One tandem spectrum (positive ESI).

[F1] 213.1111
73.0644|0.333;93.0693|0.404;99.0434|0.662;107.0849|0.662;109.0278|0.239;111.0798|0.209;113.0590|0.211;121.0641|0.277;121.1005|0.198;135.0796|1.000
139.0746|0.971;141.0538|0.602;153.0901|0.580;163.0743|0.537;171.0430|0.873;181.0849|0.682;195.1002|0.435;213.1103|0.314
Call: Ion formula C11H17O4+; adduct and structure open. (p = 0.99). Eluted at 419 s.
Peak formulas, by exact mass: m/z 73.0644 C4H9O+ | m/z 93.0693 C7H9+ | m/z 99.0434 C5H7O2+ | m/z 107.0849 C8H11+ | m/z 109.0278 C6H5O2+ | m/z 111.0798 C7H11O+ | m/z 113.0590 C6H9O2+ | m/z 121.0641 C8H9O+ (C3H8O3 lost) | m/z 121.1005 C9H13+ (C2H4O4 lost) | m/z 135.0796 C9H11O+ (C2H6O3 lost) | m/z 139.0746 C8H11O2+ (C3H6O2 lost) | m/z 141.0538 C7H9O3+ (C4H8O lost) | m/z 153.0901 C9H13O2+ (C2H4O2 lost) | m/z 163.0743 C10H11O2+ (CH6O2 lost) | m/z 181.0849 C10H13O3+ (CH4O lost) | m/z 195.1002 C11H15O3+ (H2O lost) | m/z 213.1103 precursor

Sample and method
Source given for the study: environmental samples
Study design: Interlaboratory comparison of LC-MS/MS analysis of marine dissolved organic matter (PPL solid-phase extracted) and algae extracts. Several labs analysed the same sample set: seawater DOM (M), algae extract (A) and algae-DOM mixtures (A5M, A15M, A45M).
Material: algae extract 5% in marine DOM
Extract: PPL solid-phase extraction
Method: laboratory 16
Data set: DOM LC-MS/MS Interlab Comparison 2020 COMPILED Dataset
